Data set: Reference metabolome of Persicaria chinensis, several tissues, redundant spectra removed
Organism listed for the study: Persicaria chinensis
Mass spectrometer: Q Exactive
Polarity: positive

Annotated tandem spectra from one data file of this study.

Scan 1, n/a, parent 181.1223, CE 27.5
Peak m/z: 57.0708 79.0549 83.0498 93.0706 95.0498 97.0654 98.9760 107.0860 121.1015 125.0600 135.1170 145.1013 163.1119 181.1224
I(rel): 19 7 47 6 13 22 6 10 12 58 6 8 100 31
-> Ion C11H17O2+, likely [M+H]+ of C11H16O2; structure open.
Peak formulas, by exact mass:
- 57.0708 C4H9+ (loss of C7H8O2)
- 79.0549 C6H7+ (loss of C5H10O2)
- 83.0498 C5H7O+ (loss of C6H10O)
- 93.0706 C7H9+ (loss of C4H8O2)
- 95.0498 C6H7O+ (loss of C5H10O)
- 97.0654 C6H9O+ (loss of C5H8O)
- 107.0860 C8H11+ (loss of C3H6O2)
- 121.1015 C9H13+ (loss of C2H4O2)
- 125.0600 C7H9O2+ (loss of C4H8)
- 135.1170 C10H15+ (loss of CH2O2)
- 145.1013 C11H13+ (loss of 2 H2O)
- 163.1119 C11H15O+ (loss of H2O)
- 181.1224 precursor

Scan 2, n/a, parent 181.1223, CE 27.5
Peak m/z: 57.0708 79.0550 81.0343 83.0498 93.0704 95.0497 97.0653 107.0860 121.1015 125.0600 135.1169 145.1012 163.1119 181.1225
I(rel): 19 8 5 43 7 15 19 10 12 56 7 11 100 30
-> Ion C11H17O2+, likely [M+H]+ of C11H16O2; structure open.
Peak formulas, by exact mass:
- 57.0708 C4H9+ (loss of C7H8O2)
- 79.0550 C6H7+ (loss of C5H10O2)
- 81.0343 C5H5O+ (loss of C6H12O)
- 83.0498 C5H7O+ (loss of C6H10O)
- 93.0704 C7H9+ (loss of C4H8O2)
- 95.0497 C6H7O+ (loss of C5H10O)
- 97.0653 C6H9O+ (loss of C5H8O)
- 107.0860 C8H11+ (loss of C3H6O2)
- 121.1015 C9H13+ (loss of C2H4O2)
- 125.0600 C7H9O2+ (loss of C4H8)
- 135.1169 C10H15+ (loss of CH2O2)
- 145.1012 C11H13+ (loss of 2 H2O)
- 163.1119 C11H15O+ (loss of H2O)
- 181.1225 precursor

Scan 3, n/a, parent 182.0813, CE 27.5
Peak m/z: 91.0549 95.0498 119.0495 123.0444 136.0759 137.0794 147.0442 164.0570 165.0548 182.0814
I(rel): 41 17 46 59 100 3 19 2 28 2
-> C9H11NO3, seen as [M+H]+. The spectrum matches Tyrosine, c1cc(CC(N)C(=O)O)ccc1O (MSI level 2). Compound class: Organic acids and derivatives > Carboxylic acids and derivatives.
Peak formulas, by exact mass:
- 91.0549 C7H7+ (loss of C2H5NO3)
- 95.0498 C6H7O+ (loss of C3H5NO2)
- 119.0495 C8H7O+ (loss of CH5NO2)
- 123.0444 C7H7O2+ (loss of C2H5NO)
- 136.0759 C8H10NO+ (loss of CH2O2)
- 147.0442 C9H7O2+ (loss of H2O + NH3)
- 165.0548 C9H9O3+ (loss of NH3)
- 182.0814 precursor

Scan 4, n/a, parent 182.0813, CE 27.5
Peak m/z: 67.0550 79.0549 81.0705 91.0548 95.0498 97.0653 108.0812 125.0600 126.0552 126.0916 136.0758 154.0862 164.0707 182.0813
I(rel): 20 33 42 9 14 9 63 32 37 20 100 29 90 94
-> Ion C9H12NO3+, likely [M+H]+ of C9H11NO3; structure open.
Peak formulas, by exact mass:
- 67.0550 C5H7+ (loss of C4H5NO3)
- 79.0549 C6H7+ (loss of C3H5NO3)
- 81.0705 C6H9+ (loss of C3H3NO3)
- 91.0548 C7H7+ (loss of C2H5NO3)
- 95.0498 C6H7O+ (loss of C3H5NO2)
- 97.0653 C6H9O+ (loss of C3H3NO2)
- 108.0812 C7H10N+ (loss of C2H2O3)
- 125.0600 C7H9O2+ (loss of C2H3NO)
- 126.0552 C6H8NO2+ (loss of C3H4O)
- 126.0916 C7H12NO+ (loss of C2O2)
- 136.0758 C8H10NO+ (loss of CH2O2)
- 154.0862 C8H12NO2+ (loss of CO)
- 164.0707 C9H10NO2+ (loss of H2O)
- 182.0813 precursor

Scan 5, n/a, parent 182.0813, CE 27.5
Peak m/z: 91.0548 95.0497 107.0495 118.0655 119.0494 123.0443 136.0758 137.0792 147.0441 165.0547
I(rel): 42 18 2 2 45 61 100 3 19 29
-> [M+H]+, C9H11NO3, c1cc(CC(N)C(=O)O)ccc1O, Tyrosine [level 2].
Peak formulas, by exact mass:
- 91.0548 C7H7+ (loss of C2H5NO3)
- 95.0497 C6H7O+ (loss of C3H5NO2)
- 107.0495 C7H7O+ (loss of C2H5NO2)
- 118.0655 C8H8N+ (loss of CH2O2 + H2O)
- 119.0494 C8H7O+ (loss of CH5NO2)
- 123.0443 C7H7O2+ (loss of C2H5NO)
- 136.0758 C8H10NO+ (loss of CH2O2)
- 147.0441 C9H7O2+ (loss of H2O + NH3)
- 165.0547 C9H9O3+ (loss of NH3)

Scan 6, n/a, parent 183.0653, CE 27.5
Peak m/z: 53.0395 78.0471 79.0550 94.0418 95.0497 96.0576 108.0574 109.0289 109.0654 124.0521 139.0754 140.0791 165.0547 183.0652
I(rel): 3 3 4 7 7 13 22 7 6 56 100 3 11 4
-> [M+H]+ of C9H10O4. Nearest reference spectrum Veratric acid, C(=O)(O)c1ccc(OC)c(OC)c1; the fit is partial, so an isomer is as likely. Ambiguous: Methyl vanillate (COC(=O)c1ccc(O)c(OC)c1) fits too.
Peak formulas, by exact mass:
- 53.0395 C4H5+ (loss of C5H6O4)
- 79.0550 C6H7+ (loss of C3H4O4)
- 95.0497 C6H7O+ (loss of C3H4O3)
- 108.0574 C7H8O+•
- 109.0289 C6H5O2+ (loss of C3H6O2)
- 109.0654 C7H9O+ (loss of C2H2O3)
- 124.0521 C7H8O2+•
- 139.0754 C8H11O2+ (loss of CO2)
- 165.0547 C9H9O3+ (loss of H2O)
- 183.0652 precursor

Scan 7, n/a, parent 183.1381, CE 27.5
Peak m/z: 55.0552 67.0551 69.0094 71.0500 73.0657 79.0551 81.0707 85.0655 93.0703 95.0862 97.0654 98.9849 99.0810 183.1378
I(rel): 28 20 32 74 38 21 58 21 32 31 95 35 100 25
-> Composition C11H19O2+; not identified further.
Peak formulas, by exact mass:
- 55.0552 C4H7+ (loss of C7H12O2)
- 67.0551 C5H7+ (loss of C6H12O2)
- 71.0500 C4H7O+ (loss of C7H12O)
- 73.0657 C4H9O+ (loss of C7H10O)
- 79.0551 C6H7+ (loss of C5H12O2)
- 81.0707 C6H9+ (loss of C5H10O2)
- 85.0655 C5H9O+ (loss of C6H10O)
- 93.0703 C7H9+ (loss of C4H10O2)
- 95.0862 C7H11+ (loss of C4H8O2)
- 97.0654 C6H9O+ (loss of C5H10O)
- 99.0810 C6H11O+ (loss of C5H8O)
- 183.1378 precursor

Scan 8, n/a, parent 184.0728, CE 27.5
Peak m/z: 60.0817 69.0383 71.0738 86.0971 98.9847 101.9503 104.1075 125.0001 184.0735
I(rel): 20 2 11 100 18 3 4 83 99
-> [M]+, C5H15NO4P, C[N+](C)(C)CCOP(=O)(O)O, Phosphocholine [level 2]. Belongs to Organic nitrogen compounds / Organonitrogen compounds.
Peak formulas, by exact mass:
- 60.0817 C3H10N+ protonated trimethylamine
- 86.0971 C5H12N+ (loss of H3PO4)
- 98.9847 H4O4P+ (loss of C5H11N)
- 104.1075 C5H14NO+ choline
- 125.0001 C2H6O4P+ (loss of C3H9N)
- 184.0735 precursor

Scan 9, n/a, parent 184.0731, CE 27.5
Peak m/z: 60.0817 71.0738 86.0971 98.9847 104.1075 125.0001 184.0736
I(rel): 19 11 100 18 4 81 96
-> [M]+ of Phosphocholine (C5H15NO4P); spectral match. C[N+](C)(C)CCOP(=O)(O)O. Belongs to Organonitrogen compounds.
Peak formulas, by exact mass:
- 60.0817 C3H10N+ protonated trimethylamine
- 86.0971 C5H12N+ (loss of H3PO4)
- 98.9847 H4O4P+ (loss of C5H11N)
- 104.1075 C5H14NO+ choline
- 125.0001 C2H6O4P+ (loss of C3H9N)
- 184.0736 precursor

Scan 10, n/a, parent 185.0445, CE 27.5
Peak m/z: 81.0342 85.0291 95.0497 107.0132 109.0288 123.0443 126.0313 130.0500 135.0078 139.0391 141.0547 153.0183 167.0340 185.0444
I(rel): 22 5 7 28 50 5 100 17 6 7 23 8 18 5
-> Level 3: C8H8O5 | [M+H]+ | 4-O-methylgallic acid or isomer | COc1c(O)cc(C(=O)O)cc1O.
Peak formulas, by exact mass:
- 81.0342 C5H5O+ (loss of C3H4O4)
- 95.0497 C6H7O+ (loss of C2H2O4)
- 109.0288 C6H5O2+ (loss of C2H4O3)
- 123.0443 C7H7O2+ (loss of CH2O3)
- 126.0313 C6H6O3+•
- 139.0391 C7H7O3+ (loss of CH2O2)
- 141.0547 C7H9O3+ (loss of CO2)
- 153.0183 C7H5O4+ (loss of CH4O)
- 167.0340 C8H7O4+ (loss of H2O)
- 185.0444 precursor

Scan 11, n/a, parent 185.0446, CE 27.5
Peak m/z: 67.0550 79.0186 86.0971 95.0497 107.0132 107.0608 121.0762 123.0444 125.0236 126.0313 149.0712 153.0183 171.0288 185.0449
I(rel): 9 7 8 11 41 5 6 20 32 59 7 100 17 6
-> [M+H]+ of Methylgallate (C8H8O5); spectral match. COC(=O)c1cc(O)c(O)c(O)c1.
Peak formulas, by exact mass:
- 67.0550 C5H7+ (loss of C3H2O5)
- 95.0497 C6H7O+ (loss of C2H2O4)
- 123.0444 C7H7O2+ (loss of CH2O3)
- 125.0236 C6H5O3+ (piece *c1cc(O)c(O)c(O)c1)
- 126.0313 C6H6O3+•
- 153.0183 C7H5O4+ (loss of CH4O)
- 171.0288 C7H7O5+ (loss of CH2)
- 185.0449 precursor

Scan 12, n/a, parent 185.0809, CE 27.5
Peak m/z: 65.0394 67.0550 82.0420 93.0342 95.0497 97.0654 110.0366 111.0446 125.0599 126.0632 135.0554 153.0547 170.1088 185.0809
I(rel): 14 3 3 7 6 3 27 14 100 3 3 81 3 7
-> Tentative: 3,4,5-Trimethoxyphenol (C9H12O4, [M+H]+), COc1cc(O)cc(OC)c1OC, or a close isomer.
Peak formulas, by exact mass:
- 65.0394 C5H5+ (loss of C4H8O4)
- 67.0550 C5H7+ (loss of C4H6O4)
- 93.0342 C6H5O+ (loss of C3H8O3)
- 95.0497 C6H7O+ (loss of C3H6O3)
- 110.0366 C6H6O2+•
- 111.0446 C6H7O2+ (loss of C3H6O2)
- 125.0599 C7H9O2+ (loss of C2H4O2)
- 153.0547 C8H9O3+ (loss of CH4O)
- 185.0809 precursor

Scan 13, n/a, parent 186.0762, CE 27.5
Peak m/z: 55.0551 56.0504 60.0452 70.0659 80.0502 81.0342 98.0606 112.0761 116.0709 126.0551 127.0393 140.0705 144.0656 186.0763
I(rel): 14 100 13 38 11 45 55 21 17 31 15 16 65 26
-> Composition C8H12NO4+; not identified further.
Possible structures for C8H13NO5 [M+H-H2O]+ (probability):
- N2-Acetyl-aminoadipate, CC(=O)NC(CCCC(=O)O)C(=O)O 0.13
- something else 0.87
Peak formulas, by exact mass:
- 55.0551 C4H7+ (loss of C4H5NO4)
- 56.0504 C3H6N+ (loss of C5H6O4)
- 60.0452 C2H6NO+ (loss of C6H6O3)
- 70.0659 C4H8N+ (loss of C4H4O4)
- 80.0502 C5H6N+ (loss of C3H6O4)
- 81.0342 C5H5O+ (loss of C3H7NO3)
- 98.0606 C5H8NO+ (loss of C3H4O3)
- 112.0761 C6H10NO+ (loss of C2H2O3)
- 116.0709 C5H10NO2+ (loss of C3H2O2)
- 126.0551 C6H8NO2+ (loss of C2H4O2)
- 127.0393 C6H7O3+ (loss of C2H5NO)
- 140.0705 C7H10NO2+ (loss of CH2O2)
- 144.0656 C6H10NO3+ (loss of C2H2O)
- 186.0763 precursor

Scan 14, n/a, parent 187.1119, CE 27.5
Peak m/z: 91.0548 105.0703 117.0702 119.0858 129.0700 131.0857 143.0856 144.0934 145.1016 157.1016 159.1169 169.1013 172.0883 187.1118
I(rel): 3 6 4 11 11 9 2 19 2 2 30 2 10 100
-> Composition C13H15O+; not identified further.
Peak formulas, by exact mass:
- 91.0548 C7H7+ (loss of C6H8O)
- 105.0703 C8H9+ (loss of C5H6O)
- 117.0702 C9H9+ (loss of C4H6O)
- 119.0858 C9H11+ (loss of C4H4O)
- 129.0700 C10H9+ (loss of C3H6O)
- 131.0857 C10H11+ (loss of C3H4O)
- 143.0856 C11H11+ (loss of C2H4O)
- 144.0934 C11H12+•
- 145.1016 C11H13+ (loss of C2H2O)
- 157.1016 C12H13+ (loss of CH2O)
- 159.1169 C12H15+ (loss of CO)
- 169.1013 C13H13+ (loss of H2O)
- 172.0883 C12H12O+•
- 187.1118 precursor

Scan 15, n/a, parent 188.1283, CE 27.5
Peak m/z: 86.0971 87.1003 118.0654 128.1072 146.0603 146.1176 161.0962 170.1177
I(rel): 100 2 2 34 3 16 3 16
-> Ion C9H18NO3+, likely [M+H]+ of C9H17NO3; structure open. Likely class: Carboxylic acids and derivatives.
Peak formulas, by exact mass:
- 86.0971 C5H12N+ (loss of C4H6O3)
- 128.1072 C7H14NO+ (loss of C2H4O2)
- 146.1176 C7H16NO2+ (loss of C2H2O)
- 170.1177 C9H16NO2+ (loss of H2O)

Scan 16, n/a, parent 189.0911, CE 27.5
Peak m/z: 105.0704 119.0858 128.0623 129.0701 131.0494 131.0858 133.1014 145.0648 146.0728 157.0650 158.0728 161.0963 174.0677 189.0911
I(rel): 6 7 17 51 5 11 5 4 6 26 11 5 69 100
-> Composition C12H13O2+; not identified further.
Peak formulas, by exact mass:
- 105.0704 C8H9+ (loss of C4H4O2)
- 119.0858 C9H11+ (loss of C3H2O2)
- 128.0623 C10H8+•
- 129.0701 C10H9+ (loss of C2H4O2)
- 131.0494 C9H7O+ (loss of C3H6O)
- 131.0858 C10H11+ (loss of C2H2O2)
- 133.1014 C10H13+ (loss of C2O2)
- 145.0648 C10H9O+ (loss of C2H4O)
- 157.0650 C11H9O+ (loss of CH4O)
- 158.0728 C11H10O+•
- 161.0963 C11H13O+ (loss of CO)
- 174.0677 C11H10O2+•
- 189.0911 precursor

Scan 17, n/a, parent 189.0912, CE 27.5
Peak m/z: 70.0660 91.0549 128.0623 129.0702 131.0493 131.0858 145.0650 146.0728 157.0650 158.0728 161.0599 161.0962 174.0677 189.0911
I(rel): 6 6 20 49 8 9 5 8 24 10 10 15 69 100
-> Composition C12H13O2+; not identified further.
Peak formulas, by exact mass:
- 91.0549 C7H7+ (loss of C5H6O2)
- 128.0623 C10H8+•
- 129.0702 C10H9+ (loss of C2H4O2)
- 131.0493 C9H7O+ (loss of C3H6O)
- 131.0858 C10H11+ (loss of C2H2O2)
- 145.0650 C10H9O+ (loss of C2H4O)
- 146.0728 C10H10O+•
- 157.0650 C11H9O+ (loss of CH4O)
- 158.0728 C11H10O+•
- 161.0599 C10H9O2+ (loss of C2H4)
- 161.0962 C11H13O+ (loss of CO)
- 174.0677 C11H10O2+•
- 189.0911 precursor

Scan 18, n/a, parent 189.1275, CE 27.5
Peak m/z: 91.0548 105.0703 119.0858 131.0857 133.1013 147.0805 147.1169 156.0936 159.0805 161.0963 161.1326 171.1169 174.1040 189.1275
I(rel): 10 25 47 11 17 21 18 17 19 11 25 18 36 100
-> Composition C13H17O+; not identified further.
Peak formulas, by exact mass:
- 91.0548 C7H7+ (loss of C6H10O)
- 105.0703 C8H9+ (loss of C5H8O)
- 119.0858 C9H11+ (loss of C4H6O)
- 131.0857 C10H11+ (loss of C3H6O)
- 133.1013 C10H13+ (loss of C3H4O)
- 147.0805 C10H11O+ (loss of C3H6)
- 147.1169 C11H15+ (loss of C2H2O)
- 156.0936 C12H12+•
- 159.0805 C11H11O+ (loss of C2H6)
- 161.0963 C11H13O+ (loss of C2H4)
- 161.1326 C12H17+ (loss of CO)
- 171.1169 C13H15+ (loss of H2O)
- 174.1040 C12H14O+•
- 189.1275 precursor

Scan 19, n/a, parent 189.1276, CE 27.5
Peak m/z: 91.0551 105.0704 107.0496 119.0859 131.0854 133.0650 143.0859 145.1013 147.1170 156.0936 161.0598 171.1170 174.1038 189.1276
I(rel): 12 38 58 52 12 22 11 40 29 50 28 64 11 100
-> Composition C13H17O+; not identified further.
Peak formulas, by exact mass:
- 91.0551 C7H7+ (loss of C6H10O)
- 105.0704 C8H9+ (loss of C5H8O)
- 107.0496 C7H7O+ (loss of C6H10)
- 119.0859 C9H11+ (loss of C4H6O)
- 131.0854 C10H11+ (loss of C3H6O)
- 133.0650 C9H9O+ (loss of C4H8)
- 143.0859 C11H11+ (loss of C2H6O)
- 145.1013 C11H13+ (loss of C2H4O)
- 147.1170 C11H15+ (loss of C2H2O)
- 156.0936 C12H12+•
- 171.1170 C13H15+ (loss of H2O)
- 174.1038 C12H14O+•
- 189.1276 precursor

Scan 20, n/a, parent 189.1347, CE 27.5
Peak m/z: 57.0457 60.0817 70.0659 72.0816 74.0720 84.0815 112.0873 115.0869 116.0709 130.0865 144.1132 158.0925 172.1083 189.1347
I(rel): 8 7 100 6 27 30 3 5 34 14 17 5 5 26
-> Neutral formula C7H16N4O2 ([M+H]+); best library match Targinine, SMILES NC(=NC)NCCCC(N)C(=O)O.
Peak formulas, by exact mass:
- 57.0457 C2H5N2+ (loss of C5H12N2O2)
- 70.0659 C4H8N+ (loss of C3H9N3O2)
- 72.0816 C4H10N+ (loss of C3H7N3O2)
- 112.0873 C5H10N3+ (loss of C2H7NO2)
- 115.0869 C5H11N2O+ (loss of C2H6N2O)
- 116.0709 C5H10NO2+ (piece *CCCC(N)C(=O)O)
- 144.1132 C6H14N3O+ (loss of CH3NO)
- 158.0925 C6H12N3O2+ (loss of CH5N)
- 172.1083 C7H14N3O2+ (loss of NH3)
- 189.1347 precursor
